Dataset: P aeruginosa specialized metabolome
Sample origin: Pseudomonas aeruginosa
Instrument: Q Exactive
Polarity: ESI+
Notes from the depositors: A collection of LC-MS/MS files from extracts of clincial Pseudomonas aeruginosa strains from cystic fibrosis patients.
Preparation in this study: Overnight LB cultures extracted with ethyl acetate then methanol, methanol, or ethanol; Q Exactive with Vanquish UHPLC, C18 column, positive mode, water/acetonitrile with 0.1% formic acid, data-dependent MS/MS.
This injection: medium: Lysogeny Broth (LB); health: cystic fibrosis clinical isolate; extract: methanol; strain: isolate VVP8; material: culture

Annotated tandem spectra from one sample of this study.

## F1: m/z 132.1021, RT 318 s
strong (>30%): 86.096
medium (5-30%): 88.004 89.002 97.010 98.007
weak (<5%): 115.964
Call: Ion C6H14NO2+, likely [M+H]+ of C6H13NO2; structure open. Likely class: Carboxylic acids and derivatives. (p = 1.00).
Ranked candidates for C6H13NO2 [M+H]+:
13% Leucine, CC(C)CC(N)C(=O)O
6% Isoleucine, CCC(C)C(N)C(=O)O
4% Norleucine, CCCCC(N)C(=O)O
77% something else
Peak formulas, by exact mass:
m/z 86.096 C5H12N+

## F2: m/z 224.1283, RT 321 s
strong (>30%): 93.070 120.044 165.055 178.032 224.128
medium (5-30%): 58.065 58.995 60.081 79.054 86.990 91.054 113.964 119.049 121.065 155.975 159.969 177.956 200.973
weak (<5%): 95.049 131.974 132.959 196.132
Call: Ion formula C12H18NO3+; adduct and structure open. (p = 0.94).
Peak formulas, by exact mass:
m/z 58.065 C3H8N+
m/z 60.081 C3H10N+
m/z 79.054 C6H7+
m/z 91.054 C7H7+
m/z 93.070 C7H9+
m/z 95.049 C6H7O+
m/z 119.049 C8H7O+
m/z 120.044 C7H6NO+
m/z 121.065 C8H9O+
m/z 165.055 C9H9O3+
m/z 196.132 C11H18NO2+
m/z 224.128 C12H18NO3+ (precursor)

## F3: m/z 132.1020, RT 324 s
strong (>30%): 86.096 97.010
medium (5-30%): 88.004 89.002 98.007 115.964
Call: Ion C6H14NO2+, likely [M+H]+ of C6H13NO2; structure open. (p = 0.99).
Ranked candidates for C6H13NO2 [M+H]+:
13% Leucine, CC(C)CC(N)C(=O)O
6% Isoleucine, CCC(C)C(N)C(=O)O
4% Norleucine, CCCCC(N)C(=O)O
77% something else
Peak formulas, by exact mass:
m/z 86.096 C5H12N+

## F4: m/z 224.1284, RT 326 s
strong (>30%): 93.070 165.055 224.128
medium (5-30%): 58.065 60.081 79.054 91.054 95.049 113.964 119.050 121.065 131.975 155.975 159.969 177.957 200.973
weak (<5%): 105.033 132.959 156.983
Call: Ion formula C12H18NO3+; adduct and structure open. (p = 1.00).
Ranked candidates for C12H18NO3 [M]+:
10% tyrosine betaine, C[N+](C)(C)C(Cc1ccc(O)cc1)C(=O)O
5% C[N+](C)(C)CC(OC(=O)O)c1ccccc1 (in silico)
85% something else
Peak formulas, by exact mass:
m/z 58.065 C3H8N+
m/z 60.081 C3H10N+
m/z 79.054 C6H7+
m/z 91.054 C7H7+
m/z 93.070 C7H9+
m/z 95.049 C6H7O+
m/z 105.033 C7H5O+
m/z 119.050 C8H7O+
m/z 121.065 C8H9O+
m/z 165.055 C9H9O3+
m/z 224.128 C12H18NO3+ (precursor)

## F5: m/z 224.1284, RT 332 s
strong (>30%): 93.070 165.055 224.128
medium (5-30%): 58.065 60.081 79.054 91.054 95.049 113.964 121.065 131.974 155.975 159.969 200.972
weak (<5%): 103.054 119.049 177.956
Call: Ion formula C12H18NO3+; adduct and structure open. (p = 1.00).
Ranked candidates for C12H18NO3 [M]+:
10% tyrosine betaine, C[N+](C)(C)C(Cc1ccc(O)cc1)C(=O)O
5% C[N+](C)(C)CC(OC(=O)O)c1ccccc1 (in silico)
85% something else
Peak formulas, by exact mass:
m/z 58.065 C3H8N+
m/z 60.081 C3H10N+
m/z 79.054 C6H7+
m/z 91.054 C7H7+
m/z 93.070 C7H9+
m/z 95.049 C6H7O+
m/z 103.054 C8H7+
m/z 119.049 C8H7O+
m/z 121.065 C8H9O+
m/z 165.055 C9H9O3+
m/z 224.128 C12H18NO3+ (precursor)

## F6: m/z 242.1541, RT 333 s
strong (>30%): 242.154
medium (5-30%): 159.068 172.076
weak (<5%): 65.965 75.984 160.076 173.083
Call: Ion formula C16H20NO+; adduct and structure open. (p = 1.00).
Peak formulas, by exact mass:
m/z 159.068 C10H9NO+•
m/z 160.076 C10H10NO+
m/z 172.076 C11H10NO+
m/z 173.083 C11H11NO+•
m/z 242.154 C16H20NO+ (precursor)

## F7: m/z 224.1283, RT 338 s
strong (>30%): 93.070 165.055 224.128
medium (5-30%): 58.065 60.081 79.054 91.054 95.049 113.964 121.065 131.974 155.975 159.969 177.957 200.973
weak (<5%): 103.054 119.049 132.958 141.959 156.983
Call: Ion formula C12H18NO3+; adduct and structure open. (p = 1.00).
Peak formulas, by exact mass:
m/z 58.065 C3H8N+
m/z 60.081 C3H10N+
m/z 79.054 C6H7+
m/z 91.054 C7H7+
m/z 93.070 C7H9+
m/z 95.049 C6H7O+
m/z 103.054 C8H7+
m/z 119.049 C8H7O+
m/z 121.065 C8H9O+
m/z 165.055 C9H9O3+
m/z 224.128 C12H18NO3+ (precursor)

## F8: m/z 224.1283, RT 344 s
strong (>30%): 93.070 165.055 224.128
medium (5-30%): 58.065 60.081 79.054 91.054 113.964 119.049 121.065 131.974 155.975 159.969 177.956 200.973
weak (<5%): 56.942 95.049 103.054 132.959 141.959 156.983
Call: Ion formula C12H18NO3+; adduct and structure open. (p = 1.00).
Peak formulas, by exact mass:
m/z 58.065 C3H8N+
m/z 60.081 C3H10N+
m/z 79.054 C6H7+
m/z 91.054 C7H7+
m/z 93.070 C7H9+
m/z 95.049 C6H7O+
m/z 103.054 C8H7+
m/z 119.049 C8H7O+
m/z 121.065 C8H9O+
m/z 165.055 C9H9O3+
m/z 224.128 C12H18NO3+ (precursor)
